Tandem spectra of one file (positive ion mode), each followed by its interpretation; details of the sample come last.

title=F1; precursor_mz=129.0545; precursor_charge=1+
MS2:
53.0388|4.4 C4H5+ (loss of C2H4O3)
55.0181|16.8 C3H3O+ (loss of C3H6O2)
55.0545|32.0 C4H7+ (loss of C2H2O3)
57.0337|13.9 C3H5O+ (loss of C3H4O2)
59.0492|4.3 C3H7O+ (loss of C3H2O2)
61.0285|4.3 C2H5O2+ (loss of C4H4O)
64.9273|29.3
69.0335|38.8 C4H5O+ (loss of C2H4O2)
69.0699|100.0
71.0493|6.5 C4H7O+ (loss of C2H2O2)
81.0335|3.1
83.0492|29.4 C5H7O+ (loss of CH2O2)
83.0856|7.6
84.0444|7.4
85.0285|23.7 C4H5O2+ (loss of C2H4O)
97.0286|8.1 C5H5O2+ (loss of CH4O)
99.0441|3.6
111.0442|11.2 C6H7O2+ (loss of H2O)
114.9643|6.4
129.0543|7.6 C6H9O3+ (precursor)
//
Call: The ion is C6H9O3+. RT 6.1 min. CE 60.

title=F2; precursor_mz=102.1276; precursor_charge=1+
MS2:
56.0496|1.1
57.0701|2.7 C4H9+ (loss of C2H7N)
58.0653|12.7 C3H8N+ (loss of C3H8)
60.0444|0.7
61.0285|0.7
72.0809|3.9 C4H10N+ (loss of C2H6)
74.0600|2.4
74.0965|18.7 C4H12N+ (loss of C2H4)
84.0445|0.9
85.0284|1.5
102.1279|100.0 C6H16N+ (precursor)
//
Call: Likely formula C6H15N ([M+H]+, ion C6H16N+). Class: Organonitrogen compounds. RT 6.2 min. CE 60.
Ranked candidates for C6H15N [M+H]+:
- 56% Triethylamine, CCN(CC)CC
- 44% not listed

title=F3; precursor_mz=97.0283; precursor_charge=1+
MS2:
53.0025|2.2 C3HO+ (loss of C2H4O)
55.0182|1.5 C3H3O+ (loss of C2H2O)
68.9973|1.3
69.0336|35.1 C4H5O+ (loss of CO)
69.0699|1.5
71.0128|17.0 C3H3O2+ (loss of C2H2)
79.0542|1.3
97.0286|100.0 C5H5O2+ (precursor)
//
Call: The ion is C5H5O2+. RT 5.8 min. CE 60.

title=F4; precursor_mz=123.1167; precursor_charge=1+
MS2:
55.0546|5.2 C4H7+ (loss of C5H8)
57.0700|3.2
65.0385|3.3
67.0543|25.6 C5H7+ (loss of C4H8)
72.9372|3.6
79.0543|20.7 C6H7+ (loss of C3H8)
80.0495|28.1
81.0700|100.0 C6H9+ (loss of C3H6)
90.9477|3.0
93.0699|6.3 C7H9+ (loss of C2H6)
95.0493|12.7
95.0857|18.5 C7H11+ (loss of C2H4)
96.0445|10.4
105.0448|4.7
105.0699|3.2
108.0569|3.5
108.9594|3.1
123.1169|40.4 C9H15+ (precursor)
//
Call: The ion is C9H15+. RT 6.2 min. CE 60.

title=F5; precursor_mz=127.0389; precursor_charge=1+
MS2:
53.0388|13.1 C4H5+ (loss of C2H2O3)
55.0181|14.6 C3H3O+ (loss of C3H4O2)
57.0336|3.9 C3H5O+ (loss of C3H2O2)
62.9291|32.2
67.0543|10.4
69.0335|100.0 C4H5O+ (loss of C2H2O2)
69.0699|13.1
71.0492|14.2 C4H7O+ (loss of C2O2)
79.0543|3.6
81.0336|63.8 C5H5O+ (loss of CH2O2)
81.0700|6.4
83.0127|3.8 C4H3O2+ (loss of C2H4O)
85.0284|3.6 C4H5O2+ (loss of C2H2O)
85.0649|3.8
97.0285|11.8 C5H5O2+ (loss of CH2O)
99.0442|13.0 C5H7O2+ (loss of CO)
109.0285|59.7 C6H5O2+ (loss of H2O)
109.1014|8.1
112.9660|6.9
127.0391|35.9 C6H7O3+ (precursor)
//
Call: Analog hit: Monomethyl glutaric acid | COC(=O)CCCC(=O)O | [M+H-H2O]+ | delta -2.0157 | -H2. That gives C6H7O3+. The link is tentative. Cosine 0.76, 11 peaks. RT 5.8 min. CE 60.

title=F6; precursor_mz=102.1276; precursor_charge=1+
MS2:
56.0496|0.8
57.0701|3.5 C4H9+ (loss of C2H7N)
58.0653|12.5 C3H8N+ (loss of C3H8)
61.0284|0.8
72.0808|4.6 C4H10N+ (loss of C2H6)
74.0601|1.9
74.0965|19.5 C4H12N+ (loss of C2H4)
84.0445|0.8
85.0283|1.4
102.1278|100.0 C6H16N+ (precursor)
//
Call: Likely formula C6H15N ([M+H]+, ion C6H16N+). Class: Organonitrogen compounds. RT 6.0 min. CE 60.
Ranked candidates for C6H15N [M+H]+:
- 56% Triethylamine, CCN(CC)CC
- 44% not listed

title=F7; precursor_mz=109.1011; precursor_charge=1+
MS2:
53.0389|7.1 C4H5+ (loss of C4H8)
55.0545|6.9 C4H7+ (loss of C4H6)
65.0387|4.9 C5H5+ (loss of C3H8)
67.0543|100.0 C5H7+ (loss of C3H6)
69.0700|4.9 C5H9+ (loss of C3H4)
79.0543|13.4 C6H7+ (loss of C2H6)
81.0336|24.7
81.0700|28.9 C6H9+ (loss of C2H4)
107.0858|3.7
109.1013|54.8 C8H13+ (precursor)
//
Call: The ion is C8H13+. RT 5.7 min. CE 60.

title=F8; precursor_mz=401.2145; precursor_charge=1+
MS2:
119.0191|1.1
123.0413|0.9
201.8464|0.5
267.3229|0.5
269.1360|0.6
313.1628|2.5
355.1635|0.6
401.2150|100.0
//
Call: Unassigned. RT 5.8 min. CE 60.

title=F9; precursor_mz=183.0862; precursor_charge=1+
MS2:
55.0181|4.7 C3H3O+
55.0545|7.2 C4H7+
56.9424|5.1
57.0337|16.4 C3H5O+
61.0286|15.2 C2H5O2+
67.0543|3.7 C5H7+
69.0336|100.0 C4H5O+
71.0492|6.3 C4H7O+
73.0285|6.0 C3H5O2+
81.0336|8.4 C5H5O+
83.0492|29.9 C5H7O+
85.0285|25.9 C4H5O2+ (loss of C2H10O4)
87.0441|9.6 C4H7O2+ (loss of C2H8O4)
95.0856|3.2
98.9843|3.9
99.0441|11.7 C5H7O2+ (loss of CH8O4)
103.0391|6.3 C4H7O3+ (loss of C2H8O3)
104.9634|3.2
111.0442|18.2 C6H7O2+ (loss of H8O4)
123.0806|5.7
129.0547|17.2 C6H9O3+ (loss of 3 H2O)
147.0654|4.4 C6H11O4+ (loss of 2 H2O)
//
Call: [M+H]+ of C6H14O6. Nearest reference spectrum Mannitol, OCC(O)C(O)C(O)C(O)CO; the fit is partial, so an isomer is as likely. (Organic oxygen compounds > Organooxygen compounds). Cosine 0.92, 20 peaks. RT 6.1 min. CE 60.

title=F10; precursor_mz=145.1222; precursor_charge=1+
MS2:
55.0181|8.4 C3H3O+ (loss of C5H14O)
55.0545|8.0 C4H7+ (loss of C4H10O2)
57.0337|8.0 C3H5O+ (loss of C5H12O)
59.0493|4.6 C3H7O+ (loss of C5H10O)
62.9291|5.9
65.0386|4.5 C5H5+ (loss of C3H12O2)
67.0543|100.0 C5H7+ (loss of C3H10O2)
69.0336|24.5 C4H5O+ (loss of C4H12O)
71.0492|80.8 C4H7O+ (loss of C4H10O)
79.0543|4.5 C6H7+ (loss of C2H10O2)
81.0335|6.2
81.0699|14.0 C6H9+ (loss of C2H8O2)
83.0855|4.6 C6H11+ (loss of C2H6O2)
85.0285|26.2
85.0649|5.6 C5H9O+ (loss of C3H8O)
97.0285|6.8
99.0442|31.4
109.1013|34.8 C8H13+ (loss of 2 H2O)
121.9663|5.0
127.0391|8.3
127.1117|7.2 C8H15O+ (loss of H2O)
145.1225|5.0 C8H17O2+ (precursor)
//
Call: Likely formula C8H16O2 ([M+H]+, ion C8H17O2+). RT 5.8 min. CE 60.

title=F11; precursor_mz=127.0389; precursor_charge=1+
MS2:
53.0388|15.1 C4H5+ (loss of C2H2O3)
55.0181|15.1
55.0545|6.5 C4H7+ (loss of C2O3)
57.0338|5.0 C3H5O+ (loss of C3H2O2)
59.0493|6.9
62.9291|33.4
67.0543|38.7
69.0335|100.0 C4H5O+ (loss of C2H2O2)
69.0699|3.1
71.0492|17.7 C4H7O+ (loss of C2O2)
79.0542|4.6
81.0336|71.7 C5H5O+ (loss of CH2O2)
81.0699|12.5
83.0126|4.5 C4H3O2+ (loss of C2H4O)
85.0285|4.6 C4H5O2+ (loss of C2H2O)
85.0649|5.8
97.0285|13.5 C5H5O2+ (loss of CH2O)
99.0442|14.5 C5H7O2+ (loss of CO)
109.0285|74.2 C6H5O2+ (loss of H2O)
109.1013|15.4
112.9662|7.6
127.0391|45.9 C6H7O3+ (precursor)
//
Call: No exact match. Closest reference: 3,4-dihydroxyphenylglycol, OCC(O)c1ccc(O)c(O)c1 ([M+H-H2O]+ 153.0546), shifted by -26.0157 (-C2H2). Ion formula C6H7O3+. Treat the relationship as a lead only. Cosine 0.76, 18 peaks. RT 6.1 min. CE 60.

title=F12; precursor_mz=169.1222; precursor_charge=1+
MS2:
55.0545|7.9 C4H7+
56.9424|5.2
59.0493|28.2 C3H7O+
59.9304|5.5
60.9382|10.9
65.0387|7.5 C5H5+
67.0543|29.7 C5H7+
69.0335|7.0 C4H5O+
69.0699|6.8 C5H9+
70.0654|5.7
71.0492|10.4 C4H7O+ (loss of C6H10O)
72.9373|4.4
79.0543|37.9 C6H7+ (loss of C4H10O2)
81.0700|100.0 C6H9+ (loss of C4H8O2)
83.0855|4.0 C6H11+ (loss of C4H6O2)
87.0441|7.3 C4H7O2+ (loss of C6H10)
90.9480|5.3
91.0543|33.2 C7H7+ (loss of C3H10O2)
93.0700|43.4 C7H9+ (loss of C3H8O2)
95.0492|19.4 C6H7O+ (loss of C4H10O)
95.0856|25.8 C7H11+ (loss of C3H6O2)
104.9633|7.0
105.0451|8.3
105.0700|26.5 C8H9+ (loss of C2H8O2)
106.9438|6.3
107.0857|50.8 C8H11+ (loss of C2H6O2)
108.9594|11.1
109.0649|31.8 C7H9O+ (loss of C3H8O)
109.1014|18.2 C8H13+ (loss of C2H4O2)
111.0805|6.7 C7H11O+ (loss of C3H6O)
119.0607|3.7
123.0807|20.6 C8H11O+ (loss of C2H6O)
123.1169|37.0 C9H15+ (loss of CH2O2)
133.1015|10.4 C10H13+ (loss of 2 H2O)
151.1122|15.2 C10H15O+ (loss of H2O)
169.1220|5.4 C10H17O2+ (precursor)
//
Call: The ion is C10H17O2+. RT 5.7 min. CE 60.

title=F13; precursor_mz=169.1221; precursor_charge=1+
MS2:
55.0545|7.3 C4H7+
59.9304|7.2
60.9381|10.7
65.0386|6.5 C5H5+
67.0543|21.5 C5H7+
69.0335|3.7
69.0699|7.6 C5H9+
70.0652|8.5
71.0491|5.1 C4H7O+ (loss of C6H10O)
72.9372|4.7
77.0387|3.6
77.9410|3.8
79.0543|22.9 C6H7+ (loss of C4H10O2)
81.0699|71.8 C6H9+ (loss of C4H8O2)
90.9479|4.7
91.0543|47.7 C7H7+ (loss of C3H10O2)
93.0700|47.7 C7H9+ (loss of C3H8O2)
95.0493|20.4 C6H7O+ (loss of C4H10O)
95.0857|11.0 C7H11+ (loss of C3H6O2)
95.9515|3.4
104.9635|8.7
105.0448|8.5
105.0700|23.3 C8H9+ (loss of C2H8O2)
106.9435|9.4
107.0856|100.0 C8H11+ (loss of C2H6O2)
108.9593|16.1
109.0650|32.4 C7H9O+ (loss of C3H8O)
109.1013|22.8 C8H13+ (loss of C2H4O2)
111.0443|4.7 C6H7O2+ (loss of C4H10)
111.0806|7.5 C7H11O+ (loss of C3H6O)
119.0602|6.4
123.0806|20.7 C8H11O+ (loss of C2H6O)
123.1169|53.8 C9H15+ (loss of CH2O2)
133.1013|10.6 C10H13+ (loss of 2 H2O)
140.9492|5.1
151.1118|13.1 C10H15O+ (loss of H2O)
//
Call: The ion is C10H17O2+. RT 6.0 min. CE 60.

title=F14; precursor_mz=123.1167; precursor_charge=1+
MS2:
55.0545|4.3 C4H7+ (loss of C5H8)
57.0701|3.9
67.0543|23.0 C5H7+ (loss of C4H8)
69.0700|3.1
79.0543|19.9 C6H7+ (loss of C3H8)
80.0495|14.3
81.0700|100.0 C6H9+ (loss of C3H6)
93.0700|3.7
95.0493|9.1
95.0857|19.0 C7H11+ (loss of C2H4)
96.0444|6.0
105.0449|3.1
123.1169|44.9 C9H15+ (precursor)
//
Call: The ion is C9H15+. RT 5.8 min. CE 60.

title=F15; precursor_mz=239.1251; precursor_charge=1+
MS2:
55.0546|9.7 C4H7+
67.0543|24.5 C5H7+
69.0697|8.6 C5H9+
79.0542|16.8 C6H7+
81.0699|18.4 C6H9+
89.0599|11.4 C4H9O2+
91.0543|24.5 C7H7+
93.0697|10.1 C7H9+
94.0291|13.5
95.0854|19.2 C7H11+
97.0653|14.0 C6H9O+
101.8928|7.3
105.0702|19.2 C8H9+
107.0854|13.1 C8H11+
109.0649|17.0 C7H9O+
109.1014|9.7 C8H13+
119.0855|16.8 C9H11+
121.0650|11.5 C8H9O+
121.1014|17.7 C9H13+
122.8339|8.1
123.0426|12.8 C5H8NaO2+
123.0804|73.8 C8H11O+
125.0210|17.7 C4H6NaO3+
135.0814|8.4 C9H11O+
137.0955|9.8 C9H13O+
161.0964|11.9 C11H13O+ (loss of H7NaO3)
163.0748|11.8
163.1126|8.8 C11H15O+ (loss of H5NaO3)
165.0887|100.0 C8H14NaO2+ (loss of C3H6O2)
168.1321|7.9
179.1063|9.6 C11H15O2+ (loss of H5NaO2)
181.0855|19.2
239.1265|41.7 C11H20NaO4+ (precursor)
//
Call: The ion is C11H20NaO4+. Another ion of the same compound would help confirm this. RT 5.9 min. CE 60.

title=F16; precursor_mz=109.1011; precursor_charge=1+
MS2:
53.0389|4.5 C4H5+ (loss of C4H8)
55.0545|6.3 C4H7+ (loss of C4H6)
65.0387|4.8 C5H5+ (loss of C3H8)
67.0543|100.0 C5H7+ (loss of C3H6)
69.0699|4.2 C5H9+ (loss of C3H4)
79.0543|9.8 C6H7+ (loss of C2H6)
81.0336|16.4
81.0700|25.2 C6H9+ (loss of C2H4)
109.1013|39.8 C8H13+ (precursor)
//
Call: The ion is C8H13+. RT 6.1 min. CE 60.

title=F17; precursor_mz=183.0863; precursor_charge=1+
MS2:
55.0181|5.4 C3H3O+
55.0545|7.4 C4H7+
56.9424|4.6
57.0337|17.1 C3H5O+
61.0285|16.7 C2H5O2+
67.0543|3.1 C5H7+
69.0336|100.0 C4H5O+
71.0492|6.7 C4H7O+
73.0285|6.1 C3H5O2+
81.0336|9.2 C5H5O+
83.0492|29.8 C5H7O+
85.0285|25.4 C4H5O2+ (loss of C2H10O4)
87.0442|8.6 C4H7O2+ (loss of C2H8O4)
99.0441|9.5 C5H7O2+ (loss of CH8O4)
103.0391|5.6 C4H7O3+ (loss of C2H8O3)
104.9633|3.6
111.0442|16.9 C6H7O2+ (loss of H8O4)
123.0805|4.3
129.0547|15.6 C6H9O3+ (loss of 3 H2O)
147.0651|4.5 C6H11O4+ (loss of 2 H2O)
//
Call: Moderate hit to Mannitol, OCC(O)C(O)C(O)C(O)CO; C6H14O6 as [M+H]+. The formula is firmer than the structure. Compound class: Organic oxygen compounds / Organooxygen compounds. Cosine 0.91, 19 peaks. RT 5.8 min. CE 60.

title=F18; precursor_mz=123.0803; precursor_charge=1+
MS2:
55.0545|1.6 C4H7+ (loss of C4H4O)
57.0700|0.7
65.0387|0.8 C5H5+ (loss of C3H6O)
67.0543|9.5 C5H7+ (loss of C3H4O)
69.0336|1.0 C4H5O+ (loss of C4H6)
79.0542|5.5 C6H7+ (loss of C2H4O)
80.0495|3.4
81.0699|18.9 C6H9+ (loss of C2H2O)
91.0542|0.6
93.0700|2.0 C7H9+ (loss of CH2O)
95.0493|3.4 C6H7O+ (loss of C2H4)
95.0856|5.8 C7H11+ (loss of CO)
96.0445|1.4
103.0544|0.7
105.0449|1.4
105.0701|2.2 C8H9+ (loss of H2O)
108.0570|1.8
123.0806|100.0 C8H11O+ (precursor)
//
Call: The ion is C8H11O+. Class: Phenols. RT 6.1 min. CE 60.

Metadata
Organism or sample type: Cormus domestica
Acquired on: Thermo Q Exactive Orbitrap
Preparation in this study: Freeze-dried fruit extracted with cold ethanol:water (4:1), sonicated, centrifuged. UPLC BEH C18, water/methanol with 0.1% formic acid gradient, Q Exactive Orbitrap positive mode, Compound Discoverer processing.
Extract: ethanol:water 4:1
Time: T2 (ripening stage 2)
Material: fruit
Method: positive mode, data-dependent top5 MS2
Sample: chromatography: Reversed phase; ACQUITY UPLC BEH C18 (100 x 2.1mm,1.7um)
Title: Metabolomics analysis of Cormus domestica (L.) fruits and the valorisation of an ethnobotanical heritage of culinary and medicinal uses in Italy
